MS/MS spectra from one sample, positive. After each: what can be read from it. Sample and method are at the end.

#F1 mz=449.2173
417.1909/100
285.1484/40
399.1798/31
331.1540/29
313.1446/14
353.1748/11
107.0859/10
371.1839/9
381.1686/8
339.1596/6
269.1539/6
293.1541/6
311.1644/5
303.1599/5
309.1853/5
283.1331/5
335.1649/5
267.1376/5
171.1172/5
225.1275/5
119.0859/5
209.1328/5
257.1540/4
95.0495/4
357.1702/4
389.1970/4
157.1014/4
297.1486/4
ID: Likely formula C24H32O8 ([M+H]+, ion C24H33O8+). Observed at 564 s.
Assigned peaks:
m/z 95.0495 C6H7O+
m/z 107.0859 C8H11+
m/z 119.0859 C9H11+
m/z 157.1014 C12H13+
m/z 171.1172 C13H15+
m/z 209.1328 C16H17+
m/z 225.1275 C16H17O+
m/z 257.1540 C17H21O2+
m/z 269.1539 C18H21O2+
m/z 283.1331 C18H19O3+
m/z 297.1486 C19H21O3+
m/z 303.1599 C18H23O4+
m/z 309.1853 C21H25O2+
m/z 311.1644 C20H23O3+
m/z 313.1446 C19H21O4+
m/z 331.1540 C19H23O5+
m/z 335.1649 C22H23O3+
m/z 339.1596 C21H23O4+
m/z 353.1748 C22H25O4+
m/z 357.1702 C21H25O5+
m/z 389.1970 C22H29O6+
m/z 417.1909 C23H29O7+

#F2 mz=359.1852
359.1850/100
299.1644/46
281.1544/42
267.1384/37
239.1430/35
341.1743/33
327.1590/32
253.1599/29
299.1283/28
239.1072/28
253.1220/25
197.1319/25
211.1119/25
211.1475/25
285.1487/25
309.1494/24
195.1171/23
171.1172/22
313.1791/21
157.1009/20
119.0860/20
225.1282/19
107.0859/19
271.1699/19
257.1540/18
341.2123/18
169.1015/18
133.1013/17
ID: Composition C21H27O5+; not identified further. Observed at 576 s.
Assigned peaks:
m/z 107.0859 C8H11+
m/z 119.0860 C9H11+
m/z 133.1013 C10H13+
m/z 157.1009 C12H13+
m/z 169.1015 C13H13+
m/z 171.1172 C13H15+
m/z 195.1171 C15H15+
m/z 211.1119 C15H15O+
m/z 225.1282 C16H17O+
m/z 239.1072 C16H15O2+
m/z 239.1430 C17H19O+
m/z 253.1599 C18H21O+
m/z 257.1540 C17H21O2+
m/z 267.1384 C18H19O2+
m/z 271.1699 C18H23O2+
m/z 281.1544 C19H21O2+
m/z 285.1487 C18H21O3+
m/z 299.1283 C18H19O4+
m/z 299.1644 C19H23O3+
m/z 309.1494 C20H21O3+
m/z 359.1850 C21H27O5+ (precursor)

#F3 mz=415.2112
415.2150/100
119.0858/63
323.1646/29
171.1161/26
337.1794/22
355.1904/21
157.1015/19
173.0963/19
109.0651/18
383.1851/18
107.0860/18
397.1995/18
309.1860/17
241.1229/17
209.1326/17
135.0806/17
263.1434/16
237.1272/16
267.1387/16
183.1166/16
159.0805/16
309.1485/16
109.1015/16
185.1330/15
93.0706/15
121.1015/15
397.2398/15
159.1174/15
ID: Composition C24H31O6+; not identified further. Observed at 587 s.
Assigned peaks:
m/z 93.0706 C7H9+
m/z 107.0860 C8H11+
m/z 109.0651 C7H9O+
m/z 109.1015 C8H13+
m/z 119.0858 C9H11+
m/z 121.1015 C9H13+
m/z 135.0806 C9H11O+
m/z 157.1015 C12H13+
m/z 159.0805 C11H11O+
m/z 159.1174 C12H15+
m/z 173.0963 C12H13O+
m/z 183.1166 C14H15+
m/z 185.1330 C14H17+
m/z 209.1326 C16H17+
m/z 237.1272 C17H17O+
m/z 241.1229 C16H17O2+
m/z 263.1434 C19H19O+
m/z 267.1387 C18H19O2+
m/z 309.1485 C20H21O3+
m/z 309.1860 C21H25O2+
m/z 323.1646 C21H23O3+
m/z 355.1904 C22H27O4+
m/z 415.2150 C24H31O6+ (precursor)

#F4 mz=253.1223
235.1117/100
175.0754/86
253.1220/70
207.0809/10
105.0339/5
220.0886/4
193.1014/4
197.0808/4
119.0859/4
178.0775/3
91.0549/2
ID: Composition C17H17O2+; not identified further. Observed at 587 s.
Assigned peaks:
m/z 105.0339 C7H5O+
m/z 175.0754 C11H11O2+
m/z 207.0809 C15H11O+
m/z 235.1117 C17H15O+
m/z 253.1220 C17H17O2+ (precursor)

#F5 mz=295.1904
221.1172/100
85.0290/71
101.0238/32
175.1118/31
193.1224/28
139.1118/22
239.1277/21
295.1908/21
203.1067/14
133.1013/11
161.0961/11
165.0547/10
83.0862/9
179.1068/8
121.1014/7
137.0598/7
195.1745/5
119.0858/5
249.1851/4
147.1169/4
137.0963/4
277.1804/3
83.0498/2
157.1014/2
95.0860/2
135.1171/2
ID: Likely formula C17H26O4 ([M+H]+, ion C17H27O4+). Observed at 576 s.
Assigned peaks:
m/z 83.0862 C6H11+
m/z 85.0290 C4H5O2+
m/z 101.0238 C4H5O3+
m/z 119.0858 C9H11+
m/z 121.1014 C9H13+
m/z 133.1013 C10H13+
m/z 137.0598 C8H9O2+
m/z 139.1118 C9H15O+
m/z 161.0961 C11H13O+
m/z 165.0547 C9H9O3+
m/z 175.1118 C12H15O+
m/z 179.1068 C11H15O2+
m/z 193.1224 C12H17O2+
m/z 195.1745 C13H23O+
m/z 221.1172 C13H17O3+
m/z 239.1277 C13H19O4+
m/z 249.1851 C16H25O2+
m/z 295.1908 C17H27O4+ (precursor)

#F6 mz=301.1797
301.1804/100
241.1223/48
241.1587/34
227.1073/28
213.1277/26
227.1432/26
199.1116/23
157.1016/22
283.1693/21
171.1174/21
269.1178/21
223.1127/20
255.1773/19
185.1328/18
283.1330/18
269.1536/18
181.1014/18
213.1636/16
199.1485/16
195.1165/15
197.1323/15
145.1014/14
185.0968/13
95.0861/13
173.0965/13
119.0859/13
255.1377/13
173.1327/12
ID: Composition C19H25O3+; not identified further. Observed at 593 s.
Assigned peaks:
m/z 95.0861 C7H11+
m/z 119.0859 C9H11+
m/z 145.1014 C11H13+
m/z 157.1016 C12H13+
m/z 171.1174 C13H15+
m/z 173.0965 C12H13O+
m/z 173.1327 C13H17+
m/z 181.1014 C14H13+
m/z 185.0968 C13H13O+
m/z 185.1328 C14H17+
m/z 195.1165 C15H15+
m/z 197.1323 C15H17+
m/z 199.1116 C14H15O+
m/z 199.1485 C15H19+
m/z 213.1277 C15H17O+
m/z 213.1636 C16H21+
m/z 223.1127 C16H15O+
m/z 227.1073 C15H15O2+
m/z 227.1432 C16H19O+
m/z 241.1223 C16H17O2+
m/z 241.1587 C17H21O+
m/z 269.1536 C18H21O2+
m/z 283.1693 C19H23O2+
m/z 301.1804 C19H25O3+ (precursor)

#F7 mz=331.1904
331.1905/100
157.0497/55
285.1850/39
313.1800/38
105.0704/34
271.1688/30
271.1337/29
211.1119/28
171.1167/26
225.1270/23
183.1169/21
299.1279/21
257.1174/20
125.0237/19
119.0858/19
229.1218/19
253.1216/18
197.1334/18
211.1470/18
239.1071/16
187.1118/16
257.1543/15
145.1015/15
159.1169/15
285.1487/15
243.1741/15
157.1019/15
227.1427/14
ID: Composition C20H27O4+; not identified further. Observed at 575 s.
Assigned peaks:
m/z 105.0704 C8H9+
m/z 119.0858 C9H11+
m/z 125.0237 C6H5O3+
m/z 145.1015 C11H13+
m/z 157.0497 C7H9O4+
m/z 157.1019 C12H13+
m/z 159.1169 C12H15+
m/z 171.1167 C13H15+
m/z 183.1169 C14H15+
m/z 187.1118 C13H15O+
m/z 197.1334 C15H17+
m/z 211.1119 C15H15O+
m/z 257.1174 C16H17O3+
m/z 257.1543 C17H21O2+
m/z 271.1337 C17H19O3+
m/z 285.1487 C18H21O3+
m/z 285.1850 C19H25O2+
m/z 313.1800 C20H25O3+
m/z 331.1905 C20H27O4+ (precursor)

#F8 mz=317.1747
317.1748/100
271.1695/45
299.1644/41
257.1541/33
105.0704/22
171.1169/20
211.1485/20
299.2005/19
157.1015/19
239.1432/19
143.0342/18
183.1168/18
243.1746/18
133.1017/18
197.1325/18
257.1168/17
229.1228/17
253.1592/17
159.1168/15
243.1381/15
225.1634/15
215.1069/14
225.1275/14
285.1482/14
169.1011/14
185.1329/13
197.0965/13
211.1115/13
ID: Composition C19H25O4+; not identified further. Observed at 569 s.
Assigned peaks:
m/z 105.0704 C8H9+
m/z 133.1017 C10H13+
m/z 143.0342 C6H7O4+
m/z 157.1015 C12H13+
m/z 159.1168 C12H15+
m/z 169.1011 C13H13+
m/z 171.1169 C13H15+
m/z 183.1168 C14H15+
m/z 185.1329 C14H17+
m/z 197.0965 C14H13O+
m/z 197.1325 C15H17+
m/z 211.1115 C15H15O+
m/z 211.1485 C16H19+
m/z 215.1069 C14H15O2+
m/z 225.1275 C16H17O+
m/z 229.1228 C15H17O2+
m/z 239.1432 C17H19O+
m/z 243.1381 C16H19O2+
m/z 243.1746 C17H23O+
m/z 253.1592 C18H21O+
m/z 257.1541 C17H21O2+
m/z 271.1695 C18H23O2+
m/z 299.1644 C19H23O3+
m/z 317.1748 C19H25O4+ (precursor)

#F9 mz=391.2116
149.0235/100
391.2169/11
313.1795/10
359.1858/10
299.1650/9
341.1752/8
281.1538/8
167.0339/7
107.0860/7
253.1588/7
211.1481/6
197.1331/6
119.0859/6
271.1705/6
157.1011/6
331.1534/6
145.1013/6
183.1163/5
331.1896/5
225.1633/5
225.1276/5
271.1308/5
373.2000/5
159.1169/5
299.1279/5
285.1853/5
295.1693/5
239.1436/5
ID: Composition C22H31O6+; not identified further. Observed at 592 s.
Assigned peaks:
m/z 107.0860 C8H11+
m/z 119.0859 C9H11+
m/z 145.1013 C11H13+
m/z 149.0235 C8H5O3+
m/z 157.1011 C12H13+
m/z 159.1169 C12H15+
m/z 167.0339 C8H7O4+
m/z 197.1331 C15H17+
m/z 211.1481 C16H19+
m/z 225.1276 C16H17O+
m/z 239.1436 C17H19O+
m/z 253.1588 C18H21O+
m/z 271.1705 C18H23O2+
m/z 281.1538 C19H21O2+
m/z 285.1853 C19H25O2+
m/z 295.1693 C20H23O2+
m/z 299.1650 C19H23O3+
m/z 341.1752 C21H25O4+
m/z 359.1858 C21H27O5+
m/z 391.2169 C22H31O6+ (precursor)

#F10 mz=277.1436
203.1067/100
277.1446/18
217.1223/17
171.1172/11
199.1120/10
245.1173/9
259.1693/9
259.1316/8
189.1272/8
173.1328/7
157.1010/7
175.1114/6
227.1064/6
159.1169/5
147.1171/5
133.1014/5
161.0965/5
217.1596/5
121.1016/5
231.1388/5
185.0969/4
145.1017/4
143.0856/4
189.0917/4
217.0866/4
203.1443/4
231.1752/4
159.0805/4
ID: Composition C16H21O4+; not identified further. Observed at 574 s.
Assigned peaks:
m/z 121.1016 C9H13+
m/z 133.1014 C10H13+
m/z 143.0856 C11H11+
m/z 145.1017 C11H13+
m/z 147.1171 C11H15+
m/z 157.1010 C12H13+
m/z 159.1169 C12H15+
m/z 161.0965 C11H13O+
m/z 171.1172 C13H15+
m/z 173.1328 C13H17+
m/z 175.1114 C12H15O+
m/z 185.0969 C13H13O+
m/z 189.1272 C13H17O+
m/z 199.1120 C14H15O+
m/z 203.1067 C13H15O2+
m/z 217.1223 C14H17O2+
m/z 227.1064 C15H15O2+
m/z 231.1388 C15H19O2+
m/z 245.1173 C15H17O3+
m/z 277.1446 C16H21O4+ (precursor)

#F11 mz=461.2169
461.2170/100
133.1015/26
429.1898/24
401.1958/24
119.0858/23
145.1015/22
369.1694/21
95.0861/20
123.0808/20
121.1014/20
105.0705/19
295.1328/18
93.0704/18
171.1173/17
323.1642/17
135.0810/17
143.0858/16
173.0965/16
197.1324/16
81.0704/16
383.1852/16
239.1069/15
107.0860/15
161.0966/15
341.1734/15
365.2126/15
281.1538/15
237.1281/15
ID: Composition C25H33O8+; not identified further. Observed at 578 s.
Assigned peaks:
m/z 81.0704 C6H9+
m/z 93.0704 C7H9+
m/z 95.0861 C7H11+
m/z 105.0705 C8H9+
m/z 107.0860 C8H11+
m/z 119.0858 C9H11+
m/z 121.1014 C9H13+
m/z 123.0808 C8H11O+
m/z 133.1015 C10H13+
m/z 135.0810 C9H11O+
m/z 143.0858 C11H11+
m/z 145.1015 C11H13+
m/z 161.0966 C11H13O+
m/z 171.1173 C13H15+
m/z 173.0965 C12H13O+
m/z 197.1324 C15H17+
m/z 237.1281 C17H17O+
m/z 239.1069 C16H15O2+
m/z 281.1538 C19H21O2+
m/z 323.1642 C21H23O3+
m/z 365.2126 C24H29O3+
m/z 401.1958 C23H29O6+
m/z 461.2170 C25H33O8+ (precursor)

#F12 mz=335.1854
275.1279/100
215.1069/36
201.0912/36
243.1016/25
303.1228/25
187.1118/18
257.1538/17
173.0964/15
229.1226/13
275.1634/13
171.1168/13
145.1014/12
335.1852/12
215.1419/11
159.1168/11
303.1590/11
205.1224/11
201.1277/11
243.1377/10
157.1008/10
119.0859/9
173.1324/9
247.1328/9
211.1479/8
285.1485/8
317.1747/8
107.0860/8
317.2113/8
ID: Composition C19H27O5+; not identified further. Observed at 582 s.
Assigned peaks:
m/z 107.0860 C8H11+
m/z 119.0859 C9H11+
m/z 145.1014 C11H13+
m/z 157.1008 C12H13+
m/z 159.1168 C12H15+
m/z 171.1168 C13H15+
m/z 173.0964 C12H13O+
m/z 173.1324 C13H17+
m/z 187.1118 C13H15O+
m/z 201.0912 C13H13O2+
m/z 201.1277 C14H17O+
m/z 205.1224 C13H17O2+
m/z 211.1479 C16H19+
m/z 215.1069 C14H15O2+
m/z 229.1226 C15H17O2+
m/z 247.1328 C15H19O3+
m/z 257.1538 C17H21O2+
m/z 275.1279 C16H19O4+
m/z 285.1485 C18H21O3+
m/z 303.1590 C18H23O4+
m/z 317.1747 C19H25O4+
m/z 335.1852 C19H27O5+ (precursor)

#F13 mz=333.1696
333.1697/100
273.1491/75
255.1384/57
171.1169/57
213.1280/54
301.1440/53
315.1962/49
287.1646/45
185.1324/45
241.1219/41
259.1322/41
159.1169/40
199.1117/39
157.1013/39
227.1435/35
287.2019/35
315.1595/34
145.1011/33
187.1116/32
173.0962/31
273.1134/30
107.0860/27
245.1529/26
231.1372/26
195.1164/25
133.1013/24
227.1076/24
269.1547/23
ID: Composition C19H25O5+; not identified further. Observed at 569 s.
Assigned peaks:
m/z 107.0860 C8H11+
m/z 133.1013 C10H13+
m/z 145.1011 C11H13+
m/z 157.1013 C12H13+
m/z 159.1169 C12H15+
m/z 171.1169 C13H15+
m/z 173.0962 C12H13O+
m/z 185.1324 C14H17+
m/z 187.1116 C13H15O+
m/z 199.1117 C14H15O+
m/z 213.1280 C15H17O+
m/z 227.1076 C15H15O2+
m/z 227.1435 C16H19O+
m/z 255.1384 C17H19O2+
m/z 269.1547 C18H21O2+
m/z 273.1134 C16H17O4+
m/z 273.1491 C17H21O3+
m/z 287.1646 C18H23O3+
m/z 301.1440 C18H21O4+
m/z 315.1595 C19H23O4+
m/z 333.1697 C19H25O5+ (precursor)

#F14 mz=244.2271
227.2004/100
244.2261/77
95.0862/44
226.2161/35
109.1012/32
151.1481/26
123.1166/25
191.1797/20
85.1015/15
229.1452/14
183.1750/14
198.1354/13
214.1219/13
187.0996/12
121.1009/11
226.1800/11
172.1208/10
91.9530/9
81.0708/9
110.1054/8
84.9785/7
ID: Composition C14H30NO2+; not identified further. Likely class: Organonitrogen compounds. Observed at 590 s.
Assigned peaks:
m/z 81.0708 C6H9+
m/z 85.1015 C6H13+
m/z 95.0862 C7H11+
m/z 109.1012 C8H13+
m/z 121.1009 C9H13+
m/z 123.1166 C9H15+
m/z 151.1481 C11H19+
m/z 183.1750 C12H23O+
m/z 191.1797 C14H23+
m/z 227.2004 C14H27O2+
m/z 244.2261 C14H30NO2+ (precursor)

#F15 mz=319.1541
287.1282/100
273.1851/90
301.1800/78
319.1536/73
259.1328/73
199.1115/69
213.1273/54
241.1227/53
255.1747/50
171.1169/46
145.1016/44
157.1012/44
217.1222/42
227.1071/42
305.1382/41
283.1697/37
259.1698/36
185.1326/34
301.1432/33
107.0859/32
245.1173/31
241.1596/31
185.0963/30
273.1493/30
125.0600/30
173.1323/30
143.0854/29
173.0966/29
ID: Composition C18H23O5+; not identified further. Observed at 565 s.
Assigned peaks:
m/z 107.0859 C8H11+
m/z 125.0600 C7H9O2+
m/z 143.0854 C11H11+
m/z 145.1016 C11H13+
m/z 157.1012 C12H13+
m/z 171.1169 C13H15+
m/z 173.0966 C12H13O+
m/z 173.1323 C13H17+
m/z 185.0963 C13H13O+
m/z 185.1326 C14H17+
m/z 199.1115 C14H15O+
m/z 213.1273 C15H17O+
m/z 217.1222 C14H17O2+
m/z 227.1071 C15H15O2+
m/z 241.1227 C16H17O2+
m/z 241.1596 C17H21O+
m/z 245.1173 C15H17O3+
m/z 259.1328 C16H19O3+
m/z 273.1493 C17H21O3+
m/z 287.1282 C17H19O4+
m/z 319.1536 C18H23O5+ (precursor)

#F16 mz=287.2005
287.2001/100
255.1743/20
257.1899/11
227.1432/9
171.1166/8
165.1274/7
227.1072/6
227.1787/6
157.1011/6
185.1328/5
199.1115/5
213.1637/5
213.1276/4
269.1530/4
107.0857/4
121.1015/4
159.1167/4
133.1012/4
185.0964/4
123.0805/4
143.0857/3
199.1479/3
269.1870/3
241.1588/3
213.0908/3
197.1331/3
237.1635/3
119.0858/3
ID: Composition C19H27O2+; not identified further. Observed at 588 s.
Assigned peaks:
m/z 107.0857 C8H11+
m/z 119.0858 C9H11+
m/z 121.1015 C9H13+
m/z 123.0805 C8H11O+
m/z 133.1012 C10H13+
m/z 143.0857 C11H11+
m/z 157.1011 C12H13+
m/z 159.1167 C12H15+
m/z 165.1274 C11H17O+
m/z 171.1166 C13H15+
m/z 185.0964 C13H13O+
m/z 185.1328 C14H17+
m/z 197.1331 C15H17+
m/z 199.1115 C14H15O+
m/z 199.1479 C15H19+
m/z 213.1276 C15H17O+
m/z 213.1637 C16H21+
m/z 227.1432 C16H19O+
m/z 241.1588 C17H21O+
m/z 255.1743 C18H23O+
m/z 257.1899 C18H25O+
m/z 287.2001 C19H27O2+ (precursor)

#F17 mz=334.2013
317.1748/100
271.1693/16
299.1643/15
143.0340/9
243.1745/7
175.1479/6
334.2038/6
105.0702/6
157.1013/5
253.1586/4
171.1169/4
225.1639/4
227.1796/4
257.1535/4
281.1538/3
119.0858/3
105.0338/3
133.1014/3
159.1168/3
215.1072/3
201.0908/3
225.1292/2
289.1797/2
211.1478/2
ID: Likely formula C19H24O4 ([M+NH4]+, ion C19H28NO4+). Observed at 570 s.
Assigned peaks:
m/z 105.0702 C8H9+
m/z 143.0340 C6H7O4+
m/z 157.1013 C12H13+
m/z 171.1169 C13H15+
m/z 175.1479 C13H19+
m/z 243.1745 C17H23O+
m/z 253.1586 C18H21O+
m/z 271.1693 C18H23O2+
m/z 299.1643 C19H23O3+
m/z 317.1748 C19H25O4+
m/z 334.2038 C19H28NO4+ (precursor)

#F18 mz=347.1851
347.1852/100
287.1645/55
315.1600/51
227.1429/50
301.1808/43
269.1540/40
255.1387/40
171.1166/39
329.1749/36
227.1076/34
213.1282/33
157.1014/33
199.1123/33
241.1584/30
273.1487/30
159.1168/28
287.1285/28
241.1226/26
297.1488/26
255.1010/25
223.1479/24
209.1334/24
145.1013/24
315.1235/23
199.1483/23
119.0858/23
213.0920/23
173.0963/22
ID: Composition C20H27O5+; not identified further. Observed at 578 s.
Assigned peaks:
m/z 119.0858 C9H11+
m/z 145.1013 C11H13+
m/z 157.1014 C12H13+
m/z 159.1168 C12H15+
m/z 171.1166 C13H15+
m/z 173.0963 C12H13O+
m/z 199.1123 C14H15O+
m/z 199.1483 C15H19+
m/z 209.1334 C16H17+
m/z 213.0920 C14H13O2+
m/z 213.1282 C15H17O+
m/z 223.1479 C17H19+
m/z 227.1076 C15H15O2+
m/z 227.1429 C16H19O+
m/z 241.1226 C16H17O2+
m/z 255.1387 C17H19O2+
m/z 269.1540 C18H21O2+
m/z 273.1487 C17H21O3+
m/z 287.1285 C17H19O4+
m/z 287.1645 C18H23O3+
m/z 297.1488 C19H21O3+
m/z 301.1808 C19H25O3+
m/z 315.1600 C19H23O4+
m/z 329.1749 C20H25O4+
m/z 347.1852 C20H27O5+ (precursor)

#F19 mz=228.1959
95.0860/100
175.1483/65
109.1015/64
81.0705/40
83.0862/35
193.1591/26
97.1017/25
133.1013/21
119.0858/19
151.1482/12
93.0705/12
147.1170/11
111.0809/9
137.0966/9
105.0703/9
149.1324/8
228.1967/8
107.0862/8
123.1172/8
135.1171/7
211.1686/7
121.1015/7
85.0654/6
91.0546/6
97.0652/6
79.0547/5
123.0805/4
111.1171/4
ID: Composition C13H26NO2+; not identified further. Likely class: Fatty Acyls. Observed at 564 s.
Assigned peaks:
m/z 79.0547 C6H7+
m/z 81.0705 C6H9+
m/z 83.0862 C6H11+
m/z 85.0654 C5H9O+
m/z 91.0546 C7H7+
m/z 93.0705 C7H9+
m/z 95.0860 C7H11+
m/z 97.0652 C6H9O+
m/z 97.1017 C7H13+
m/z 105.0703 C8H9+
m/z 107.0862 C8H11+
m/z 109.1015 C8H13+
m/z 111.0809 C7H11O+
m/z 111.1171 C8H15+
m/z 119.0858 C9H11+
m/z 121.1015 C9H13+
m/z 123.0805 C8H11O+
m/z 123.1172 C9H15+
m/z 133.1013 C10H13+
m/z 135.1171 C10H15+
m/z 147.1170 C11H15+
m/z 149.1324 C11H17+
m/z 151.1482 C11H19+
m/z 175.1483 C13H19+
m/z 193.1591 C13H21O+
m/z 228.1967 C13H26NO2+ (precursor)

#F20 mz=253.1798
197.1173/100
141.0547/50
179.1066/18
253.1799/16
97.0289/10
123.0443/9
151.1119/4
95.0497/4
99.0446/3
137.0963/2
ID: Likely formula C15H24O3 ([M+H]+, ion C15H25O3+). Observed at 594 s.
Possible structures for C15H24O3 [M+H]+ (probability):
5,7-ditert-butyl-8-oxabicyclo[3.2.1]octane-3,6-dione, CC(C)(C)C1C(=O)C2(C(C)(C)C)CC(=O)CC1O2, p=0.09
CC(C)(C)CC(=O)C=CC=CC(=O)OC(C)(C)C (in silico), p=0.04
not listed, p=0.87
Assigned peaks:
m/z 95.0497 C6H7O+
m/z 97.0289 C5H5O2+
m/z 123.0443 C7H7O2+
m/z 141.0547 C7H9O3+
m/z 151.1119 C10H15O+
m/z 179.1066 C11H15O2+
m/z 197.1173 C11H17O3+
m/z 253.1799 C15H25O3+ (precursor)

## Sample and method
Source given for the study: environmental samples
Instrument: Q Exactive
Preparation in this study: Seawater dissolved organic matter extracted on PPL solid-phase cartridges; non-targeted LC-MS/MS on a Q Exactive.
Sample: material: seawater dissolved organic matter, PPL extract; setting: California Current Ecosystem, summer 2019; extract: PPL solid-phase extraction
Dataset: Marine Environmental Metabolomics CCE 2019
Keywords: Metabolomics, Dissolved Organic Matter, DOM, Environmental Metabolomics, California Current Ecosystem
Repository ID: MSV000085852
